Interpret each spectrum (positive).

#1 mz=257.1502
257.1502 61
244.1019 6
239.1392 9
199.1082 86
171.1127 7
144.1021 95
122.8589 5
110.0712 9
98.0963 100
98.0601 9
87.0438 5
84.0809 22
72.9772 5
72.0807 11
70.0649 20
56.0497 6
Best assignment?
Composition C12H21N2O4+; not identified further. Likely class: Carboxylic acids and derivatives. Eluted at 1.9 min.
Assigned peaks: 56.0497: C3H6N+; 70.0649: C4H8N+; 72.0807: C4H10N+; 84.0809: C5H10N+; 87.0438: C4H7O2+; 98.0601: C5H8NO+; 98.0963: C6H12N+; 144.1021: C7H14NO2+; 171.1127: C8H15N2O2+ (C4H6O2 lost); 199.1082: C9H15N2O3+ (C3H6O lost); 239.1392: C12H19N2O3+ (H2O lost); 257.1502: C12H21N2O4+ (precursor)

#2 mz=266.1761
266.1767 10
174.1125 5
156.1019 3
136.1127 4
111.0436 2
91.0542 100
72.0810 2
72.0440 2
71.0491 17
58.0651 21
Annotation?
Composition C15H24NO3+; not identified further. Eluted at 2.4 min.
Ranked candidates for C15H24NO3 [M]+: C[N+](C)(CCCC(O)CC(=O)O)Cc1ccccc1 (in silico) (17%); other (83%)
Assigned peaks: 58.0651: C3H8N+; 71.0491: C4H7O+; 91.0542: C7H7+; 136.1127: C9H14N+; 174.1125: C8H16NO3+ (C7H8 lost); 266.1767: C15H24NO3+ (precursor)

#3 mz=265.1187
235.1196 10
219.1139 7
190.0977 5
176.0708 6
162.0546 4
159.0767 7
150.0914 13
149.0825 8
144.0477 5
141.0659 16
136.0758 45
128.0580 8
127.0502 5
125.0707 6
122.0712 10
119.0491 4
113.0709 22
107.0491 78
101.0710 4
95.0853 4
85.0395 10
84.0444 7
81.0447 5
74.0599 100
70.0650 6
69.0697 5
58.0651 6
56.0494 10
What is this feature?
Likely formula C13H16N2O4 ([M+H]+, ion C13H17N2O4+). Likely class: Carboxylic acids and derivatives. Eluted at 1.9 min.
Ranked candidates for C13H16N2O4 [M+H]+: CC(O)C1NC(=O)C(Cc2ccc(O)cc2)NC1=O (43%); other (57%)
Assigned peaks: 56.0494: C3H6N+; 58.0651: C3H8N+; 69.0697: C5H9+; 70.0650: C4H8N+; 74.0599: C3H8NO+; 81.0447: C4H5N2+; 84.0444: C4H6NO+; 85.0395: C3H5N2O+; 95.0853: C7H11+; 107.0491: C7H7O+; 113.0709: C5H9N2O+; 125.0707: C6H9N2O+; 127.0502: C5H7N2O2+; 136.0758: C8H10NO+; 141.0659: C6H9N2O2+; 150.0914: C9H12NO+; 159.0767: C6H11N2O3+; 176.0708: C10H10NO2+ (C3H7NO2 lost); 219.1139: C12H15N2O2+ (CH2O2 lost)

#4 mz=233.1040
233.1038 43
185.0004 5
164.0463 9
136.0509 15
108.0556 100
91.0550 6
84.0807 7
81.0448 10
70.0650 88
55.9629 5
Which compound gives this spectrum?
Likely formula C11H12N4O2 ([M+H]+, ion C11H13N4O2+). Likely class: Carboxylic acids and derivatives. Eluted at 1.8 min.
Ranked candidates for C11H12N4O2 [M+H]+: O=C1C(=Cc2cnc[nH]2)N=C(O)C2CCCN12 (in silico) (15%); other (85%)
Assigned peaks: 70.0650: C4H8N+; 81.0448: C4H5N2+; 84.0807: C5H10N+; 91.0550: C7H7+; 108.0556: C5H6N3+; 136.0509: C6H6N3O+ (C5H7NO lost); 164.0463: C7H6N3O2+ (C4H7N lost); 233.1038: C11H13N4O2+ (precursor)

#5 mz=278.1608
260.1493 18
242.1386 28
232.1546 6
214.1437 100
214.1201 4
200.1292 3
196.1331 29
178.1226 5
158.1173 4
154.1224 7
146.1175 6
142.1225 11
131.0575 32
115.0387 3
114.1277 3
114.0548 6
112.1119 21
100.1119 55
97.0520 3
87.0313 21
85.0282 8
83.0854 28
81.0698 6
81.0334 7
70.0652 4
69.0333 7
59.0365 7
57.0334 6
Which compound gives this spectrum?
Likely formula C12H23NO6 ([M+H]+, ion C12H24NO6+). Likely class: Carboxylic acids and derivatives. Eluted at 2.3 min.
Assigned peaks: 57.0334: C3H5O+; 69.0333: C4H5O+; 81.0334: C5H5O+; 81.0698: C6H9+; 83.0854: C6H11+; 85.0282: C4H5O2+; 100.1119: C6H14N+; 112.1119: C7H14N+; 114.0548: C5H8NO2+; 142.1225: C8H16NO+; 146.1175: C7H16NO2+; 154.1224: C9H16NO+; 158.1173: C8H16NO2+; 178.1226: C11H16NO+; 196.1331: C11H18NO2+ (CH6O4 lost); 214.1437: C11H20NO3+ (CH2O2 + H2O lost); 232.1546: C11H22NO4+ (CH2O2 lost); 242.1386: C12H20NO4+ (2 H2O lost); 260.1493: C12H22NO5+ (H2O lost)

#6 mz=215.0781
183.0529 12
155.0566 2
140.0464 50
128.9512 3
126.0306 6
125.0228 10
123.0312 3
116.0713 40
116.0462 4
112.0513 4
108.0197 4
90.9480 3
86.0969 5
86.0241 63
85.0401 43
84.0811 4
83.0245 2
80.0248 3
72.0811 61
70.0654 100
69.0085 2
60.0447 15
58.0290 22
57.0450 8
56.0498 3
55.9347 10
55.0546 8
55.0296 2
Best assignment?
Likely formula C7H10N4O4 ([M+H]+, ion C7H11N4O4+). Eluted at 1.8 min.
Assigned peaks: 55.0546: C4H7+; 57.0450: C2H5N2+; 58.0290: C2H4NO+; 60.0447: C2H6NO+; 70.0654: C4H8N+; 72.0811: C4H10N+; 85.0401: C3H5N2O+; 86.0241: C3H4NO2+; 108.0197: C4H2N3O+; 112.0513: C4H6N3O+; 116.0462: C3H6N3O2+ (C4H5NO2 lost); 116.0713: C5H10NO2+ (C2HN3O2 lost); 126.0306: C4H4N3O2+ (C3H7NO2 lost)

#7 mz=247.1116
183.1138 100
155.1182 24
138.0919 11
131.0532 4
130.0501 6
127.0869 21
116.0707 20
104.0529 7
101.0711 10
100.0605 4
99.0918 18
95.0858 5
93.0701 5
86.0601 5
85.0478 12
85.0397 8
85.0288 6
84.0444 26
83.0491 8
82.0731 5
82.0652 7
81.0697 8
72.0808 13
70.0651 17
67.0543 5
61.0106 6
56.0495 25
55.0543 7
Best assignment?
Likely formula C10H18N2O3S ([M+H]+, ion C10H19N2O3S+). Likely class: Carboxylic acids and derivatives. Eluted at 1.9 min.
Assigned peaks: 55.0543: C4H7+; 56.0495: C3H6N+; 61.0106: C2H5S+; 67.0543: C5H7+; 70.0651: C4H8N+; 72.0808: C4H10N+; 81.0697: C6H9+; 82.0652: C5H8N+; 83.0491: C5H7O+; 84.0444: C4H6NO+; 85.0288: C4H5O2+; 85.0397: C3H5N2O+; 86.0601: C4H8NO+; 93.0701: C7H9+; 95.0858: C7H11+; 99.0918: C5H11N2+; 101.0711: C4H9N2O+; 104.0529: C4H10NS+; 116.0707: C5H10NO2+; 127.0869: C6H11N2O+; 130.0501: C5H8NO3+; 138.0919: C8H12NO+; 155.1182: C8H15N2O+ (C2H4O2S lost); 183.1138: C9H15N2O2+ (CH4OS lost)

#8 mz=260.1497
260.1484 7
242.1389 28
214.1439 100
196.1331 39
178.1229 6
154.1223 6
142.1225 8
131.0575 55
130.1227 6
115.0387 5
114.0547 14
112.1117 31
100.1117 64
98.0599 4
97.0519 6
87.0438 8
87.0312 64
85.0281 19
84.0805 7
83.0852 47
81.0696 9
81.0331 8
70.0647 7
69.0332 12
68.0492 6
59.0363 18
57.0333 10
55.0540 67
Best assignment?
Composition C12H22NO5+; not identified further. Possibly an in-source product of scan 5. Eluted at 2.3 min.
Assigned peaks: 55.0540: C4H7+; 57.0333: C3H5O+; 68.0492: C4H6N+; 69.0332: C4H5O+; 70.0647: C4H8N+; 81.0331: C5H5O+; 81.0696: C6H9+; 83.0852: C6H11+; 84.0805: C5H10N+; 85.0281: C4H5O2+; 87.0438: C4H7O2+; 98.0599: C5H8NO+; 100.1117: C6H14N+; 112.1117: C7H14N+; 114.0547: C5H8NO2+; 115.0387: C5H7O3+; 130.1227: C7H16NO+; 142.1225: C8H16NO+; 154.1223: C9H16NO+; 178.1229: C11H16NO+ (CH6O4 lost); 196.1331: C11H18NO2+ (CH2O2 + H2O lost); 214.1439: C11H20NO3+ (CH2O2 lost); 242.1389: C12H20NO4+ (H2O lost); 260.1484: C12H22NO5+ (precursor)

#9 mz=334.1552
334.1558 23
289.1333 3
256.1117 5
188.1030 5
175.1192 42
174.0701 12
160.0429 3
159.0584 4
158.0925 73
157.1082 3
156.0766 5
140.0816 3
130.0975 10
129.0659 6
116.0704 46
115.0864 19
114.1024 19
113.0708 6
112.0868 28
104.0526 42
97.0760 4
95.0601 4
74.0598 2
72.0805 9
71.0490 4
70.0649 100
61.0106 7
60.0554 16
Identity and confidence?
Likely formula C12H23N5O4S ([M+H]+, ion C12H24N5O4S+). Likely class: Carboxylic acids and derivatives. Eluted at 1.7 min.
Assigned peaks: 61.0106: C2H5S+; 70.0649: C4H8N+; 72.0805: C4H10N+; 95.0601: C5H7N2+; 104.0526: C4H10NS+; 112.0868: C5H10N3+; 113.0708: C5H9N2O+; 114.1024: C5H12N3+; 115.0864: C5H11N2O+; 116.0704: C5H10NO2+; 129.0659: C5H9N2O2+; 130.0975: C5H12N3O+; 156.0766: C6H10N3O2+; 158.0925: C6H12N3O2+; 159.0584: C6H11N2OS+; 174.0701: C6H12N3OS+; 175.1192: C6H15N4O2+; 188.1030: C7H14N3O3+; 256.1117: C11H18N3O2S+ (CH6N2O2 lost); 334.1558: C12H24N5O4S+ (precursor)

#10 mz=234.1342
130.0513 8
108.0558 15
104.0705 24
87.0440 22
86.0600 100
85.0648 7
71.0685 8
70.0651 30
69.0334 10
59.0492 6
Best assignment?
[M+H]+ of C10H19NO5. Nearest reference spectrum Hopantenic acid, CC(C)(CO)C(O)C(=O)NCCCC(=O)O; the fit is partial, so an isomer is as likely. Compound class: Organic acids and derivatives > Carboxylic acids and derivatives. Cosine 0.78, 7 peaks. Eluted at 2.4 min.
Assigned peaks: 59.0492: C3H7O+; 69.0334: C4H5O+; 85.0648: C5H9O+; 86.0600: C4H8NO+; 87.0440: C4H7O2+; 104.0705: C4H10NO2+

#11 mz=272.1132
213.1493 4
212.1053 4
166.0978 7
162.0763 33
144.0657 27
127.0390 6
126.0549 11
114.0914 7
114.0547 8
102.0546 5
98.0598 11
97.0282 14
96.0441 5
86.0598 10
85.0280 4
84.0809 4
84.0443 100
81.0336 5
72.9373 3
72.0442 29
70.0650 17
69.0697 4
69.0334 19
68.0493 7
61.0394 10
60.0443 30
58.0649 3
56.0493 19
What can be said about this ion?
Likely formula C12H17NO6 ([M+H]+, ion C12H18NO6+). Likely class: Organooxygen compounds. Eluted at 2.3 min.
Assigned peaks: 56.0493: C3H6N+; 60.0443: C2H6NO+; 68.0493: C4H6N+; 69.0334: C4H5O+; 69.0697: C5H9+; 70.0650: C4H8N+; 72.0442: C3H6NO+; 81.0336: C5H5O+; 84.0443: C4H6NO+; 84.0809: C5H10N+; 86.0598: C4H8NO+; 96.0441: C5H6NO+; 97.0282: C5H5O2+; 98.0598: C5H8NO+; 102.0546: C4H8NO2+; 114.0547: C5H8NO2+; 114.0914: C6H12NO+; 126.0549: C6H8NO2+; 127.0390: C6H7O3+; 144.0657: C6H10NO3+; 162.0763: C6H12NO4+

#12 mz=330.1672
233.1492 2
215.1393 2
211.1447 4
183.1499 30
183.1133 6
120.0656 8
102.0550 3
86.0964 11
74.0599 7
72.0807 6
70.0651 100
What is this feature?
Likely formula C14H23N3O6 ([M+H]+, ion C14H24N3O6+). Eluted at 2.2 min.
Ranked candidates for C14H23N3O6 [M+H]+: Pro-Asp-Val, CC(C)C(NC(=O)C(CC(=O)O)NC(=O)C1CCCN1)C(=O)O (48%); other (52%)
Assigned peaks: 70.0651: C4H8N+; 72.0807: C4H10N+; 74.0599: C3H8NO+; 86.0964: C5H12N+; 120.0656: C4H10NO3+; 183.1133: C9H15N2O2+; 183.1499: C10H19N2O+

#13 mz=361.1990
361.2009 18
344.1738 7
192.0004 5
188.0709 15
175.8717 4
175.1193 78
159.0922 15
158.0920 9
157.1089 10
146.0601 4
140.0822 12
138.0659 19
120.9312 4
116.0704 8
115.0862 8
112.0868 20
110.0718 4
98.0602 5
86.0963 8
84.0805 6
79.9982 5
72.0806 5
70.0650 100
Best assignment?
Likely formula C17H24N6O3 ([M+H]+, ion C17H25N6O3+). Likely class: Carboxylic acids and derivatives. Eluted at 2.1 min.
Ranked candidates for C17H24N6O3 [M+H]+: N=C(N)NCCCC(N)C(=O)NC(Cc1c[nH]c2ccccc12)C(=O)O (19%); other (81%)
Assigned peaks: 70.0650: C4H8N+; 72.0806: C4H10N+; 84.0805: C5H10N+; 86.0963: C5H12N+; 98.0602: C5H8NO+; 110.0718: C5H8N3+; 112.0868: C5H10N3+; 115.0862: C5H11N2O+; 116.0704: C5H10NO2+; 138.0659: C6H8N3O+; 140.0822: C6H10N3O+; 146.0601: C9H8NO+; 157.1089: C6H13N4O+; 158.0920: C6H12N3O2+; 159.0922: C10H11N2+; 175.1193: C6H15N4O2+; 188.0709: C11H10NO2+; 361.2009: C17H25N6O3+ (precursor)

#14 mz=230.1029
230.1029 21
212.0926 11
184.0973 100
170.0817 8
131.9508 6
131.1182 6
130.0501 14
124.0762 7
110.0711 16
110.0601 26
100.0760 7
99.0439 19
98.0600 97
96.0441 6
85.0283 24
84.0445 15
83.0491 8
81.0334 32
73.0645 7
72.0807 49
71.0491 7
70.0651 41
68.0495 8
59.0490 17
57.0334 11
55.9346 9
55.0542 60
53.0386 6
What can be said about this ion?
Composition C10H16NO5+; not identified further. Eluted at 1.7 min.
Assigned peaks: 53.0386: C4H5+; 55.0542: C4H7+; 57.0334: C3H5O+; 59.0490: C3H7O+; 68.0495: C4H6N+; 70.0651: C4H8N+; 71.0491: C4H7O+; 72.0807: C4H10N+; 73.0645: C4H9O+; 81.0334: C5H5O+; 83.0491: C5H7O+; 84.0445: C4H6NO+; 85.0283: C4H5O2+; 96.0441: C5H6NO+; 98.0600: C5H8NO+; 99.0439: C5H7O2+; 100.0760: C5H10NO+; 110.0601: C6H8NO+; 124.0762: C7H10NO+; 130.0501: C5H8NO3+; 170.0817: C8H12NO3+ (C2H4O2 lost); 184.0973: C9H14NO3+ (CH2O2 lost); 212.0926: C10H14NO4+ (H2O lost); 230.1029: C10H16NO5+ (precursor)

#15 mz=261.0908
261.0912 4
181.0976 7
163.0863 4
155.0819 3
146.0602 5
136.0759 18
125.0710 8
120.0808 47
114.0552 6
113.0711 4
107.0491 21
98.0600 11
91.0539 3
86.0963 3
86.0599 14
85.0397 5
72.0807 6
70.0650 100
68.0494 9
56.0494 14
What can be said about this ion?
Likely formula C10H16N2O4S ([M+H]+, ion C10H17N2O4S+). Likely class: Carboxylic acids and derivatives. Eluted at 1.8 min.
Ranked candidates for C10H16N2O4S [M+H]+: CS(=O)(=O)CCC1NC(=O)C2CCCN2C1=O (in silico) (19%); other (81%)
Assigned peaks: 56.0494: C3H6N+; 68.0494: C4H6N+; 70.0650: C4H8N+; 72.0807: C4H10N+; 85.0397: C3H5N2O+; 86.0599: C4H8NO+; 98.0600: C5H8NO+; 107.0491: C7H7O+; 114.0552: C5H8NO2+; 120.0808: C8H10N+; 125.0710: C6H9N2O+; 136.0759: C8H10NO+; 146.0602: C9H8NO+; 181.0976: C9H13N2O2+ (CH4O2S lost); 261.0912: C10H17N2O4S+ (precursor)

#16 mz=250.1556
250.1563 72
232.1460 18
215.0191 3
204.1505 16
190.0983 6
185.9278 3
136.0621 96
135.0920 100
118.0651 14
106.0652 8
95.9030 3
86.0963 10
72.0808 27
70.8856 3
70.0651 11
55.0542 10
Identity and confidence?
Composition C13H20N3O2+; not identified further. Eluted at 2.4 min.
Assigned peaks: 55.0542: C4H7+; 70.0651: C4H8N+; 72.0808: C4H10N+; 86.0963: C5H12N+; 106.0652: C7H8N+; 118.0651: C8H8N+; 135.0920: C8H11N2+; 190.0983: C10H12N3O+ (C3H8O lost); 204.1505: C12H18N3+ (CH2O2 lost); 250.1563: C13H20N3O2+ (precursor)

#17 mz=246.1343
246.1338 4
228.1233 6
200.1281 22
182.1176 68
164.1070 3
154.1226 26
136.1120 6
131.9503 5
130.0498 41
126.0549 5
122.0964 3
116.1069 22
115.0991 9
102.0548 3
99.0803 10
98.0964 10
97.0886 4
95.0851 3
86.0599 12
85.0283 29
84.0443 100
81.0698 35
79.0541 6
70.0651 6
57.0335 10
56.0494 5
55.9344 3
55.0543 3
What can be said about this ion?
Likely formula C11H19NO5 ([M+H]+, ion C11H20NO5+). Likely class: Carboxylic acids and derivatives. Eluted at 1.9 min.
Assigned peaks: 56.0494: C3H6N+; 57.0335: C3H5O+; 70.0651: C4H8N+; 79.0541: C6H7+; 81.0698: C6H9+; 84.0443: C4H6NO+; 85.0283: C4H5O2+; 86.0599: C4H8NO+; 98.0964: C6H12N+; 99.0803: C6H11O+; 116.1069: C6H14NO+; 126.0549: C6H8NO2+; 130.0498: C5H8NO3+; 136.1120: C9H14N+; 154.1226: C9H16NO+ (C2H4O4 lost); 182.1176: C10H16NO2+ (CH2O2 + H2O lost); 200.1281: C10H18NO3+ (CH2O2 lost); 228.1233: C11H18NO4+ (H2O lost); 246.1338: C11H20NO5+ (precursor)

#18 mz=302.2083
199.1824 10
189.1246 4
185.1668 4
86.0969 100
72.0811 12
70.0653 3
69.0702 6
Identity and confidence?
Likely formula C14H27N3O4 ([M+H]+, ion C14H28N3O4+). Eluted at 2.4 min.
Assigned peaks: 69.0702: C5H9+; 72.0811: C4H10N+; 86.0969: C5H12N+

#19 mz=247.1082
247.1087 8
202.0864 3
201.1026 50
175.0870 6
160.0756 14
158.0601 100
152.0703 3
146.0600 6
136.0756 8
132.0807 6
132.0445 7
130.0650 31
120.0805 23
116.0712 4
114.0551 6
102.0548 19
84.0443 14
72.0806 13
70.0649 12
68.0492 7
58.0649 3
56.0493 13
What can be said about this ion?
Likely formula C13H14N2O3 ([M+H]+, ion C13H15N2O3+). Likely class: Carboxylic acids and derivatives. Eluted at 2.4 min.
Ranked candidates for C13H14N2O3 [M+H]+: CC1NC(C(=O)O)CC12C(=O)Nc1ccccc12 (in silico) (10%); CC1NC(C)C2(OC1=O)C(=O)Nc1ccccc12 (in silico) (3%); other (87%)
Assigned peaks: 56.0493: C3H6N+; 68.0492: C4H6N+; 70.0649: C4H8N+; 72.0806: C4H10N+; 84.0443: C4H6NO+; 102.0548: C4H8NO2+; 114.0551: C5H8NO2+; 120.0805: C8H10N+; 130.0650: C9H8N+; 132.0445: C8H6NO+; 132.0807: C9H10N+; 136.0756: C8H10NO+; 146.0600: C9H8NO+; 158.0601: C10H8NO+ (C3H7NO2 lost); 160.0756: C10H10NO+ (C3H5NO2 lost); 175.0870: C10H11N2O+ (C3H4O2 lost); 201.1026: C12H13N2O+ (CH2O2 lost); 247.1087: C13H15N2O3+ (precursor)

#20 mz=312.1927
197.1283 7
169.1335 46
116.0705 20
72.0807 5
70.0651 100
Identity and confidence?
Likely formula C15H25N3O4 ([M+H]+, ion C15H26N3O4+). Likely class: Carboxylic acids and derivatives. Eluted at 2.2 min.
Ranked candidates for C15H25N3O4 [M+H]+: Pro-Val-Pro, CC(C)C(NC(=O)C1CCCN1)C(=O)N1CCCC1C(=O)O (51%); Val-pro-pro, CC(C)C(N)C(=O)N1CCCC1C(=O)N1CCCC1C(=O)O (6%); other (43%)
Assigned peaks: 70.0651: C4H8N+; 72.0807: C4H10N+; 116.0705: C5H10NO2+; 169.1335: C9H17N2O+; 197.1283: C10H17N2O2+

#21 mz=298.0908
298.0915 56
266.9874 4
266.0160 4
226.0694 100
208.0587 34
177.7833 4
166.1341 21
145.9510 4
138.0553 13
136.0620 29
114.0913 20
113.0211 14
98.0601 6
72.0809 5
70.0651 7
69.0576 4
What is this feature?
Likely formula C11H17NO7 ([M+Na]+, ion C11H17NNaO7+). Eluted at 1.7 min.
Ranked candidates for C11H17NO7 [M+Na]+: CC(O)=NC1C2OCC(O2)C(O)C1OC(C)C(=O)O (48%); CC(=O)NC1C2COC(O2)C(O)C1OC(C)C(=O)O (5%); other (47%)
Assigned peaks: 70.0651: C4H8N+; 72.0809: C4H10N+; 98.0601: C5H8NO+; 113.0211: C3H6NaO3+; 114.0913: C6H12NO+; 138.0553: C7H8NO2+; 208.0587: C8H11NNaO4+ (C3H6O3 lost); 226.0694: C8H13NNaO5+ (C3H4O2 lost); 298.0915: C11H17NNaO7+ (precursor)

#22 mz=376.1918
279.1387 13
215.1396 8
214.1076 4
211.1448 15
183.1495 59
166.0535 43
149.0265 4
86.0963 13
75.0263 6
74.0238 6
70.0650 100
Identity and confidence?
Likely formula C16H29N3O5S ([M+H]+, ion C16H30N3O5S+). Eluted at 1.9 min.
Ranked candidates for C16H29N3O5S [M+H]+: CCC(C)C(NC(=O)C1CCCN1)C(=O)NC(CCS(C)=O)C(=O)O (in silico) (9%); CC(C)CC(NC(=O)C1CCCN1)C(=O)NC(CCS(C)=O)C(=O)O (in silico) (4%); other (87%)
Assigned peaks: 70.0650: C4H8N+; 74.0238: C2H4NO2+; 75.0263: C3H7S+; 86.0963: C5H12N+; 149.0265: C5H9O3S+; 166.0535: C5H12NO3S+; 183.1495: C10H19N2O+; 211.1448: C11H19N2O2+; 214.1076: C10H16NO4+; 215.1396: C10H19N2O3+; 279.1387: C11H23N2O4S+ (C5H7NO lost)

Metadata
Source: Burkholderia
Mass spectrometer: Orbitrap ID-X
Study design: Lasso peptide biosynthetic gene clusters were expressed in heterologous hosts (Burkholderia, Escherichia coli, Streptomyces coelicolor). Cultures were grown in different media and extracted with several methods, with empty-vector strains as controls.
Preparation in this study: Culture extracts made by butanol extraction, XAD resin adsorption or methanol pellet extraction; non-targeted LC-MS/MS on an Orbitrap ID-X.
Extract: butanol
Medium: M20
Method: Orbitrap ID-X LC-MS/MS
Data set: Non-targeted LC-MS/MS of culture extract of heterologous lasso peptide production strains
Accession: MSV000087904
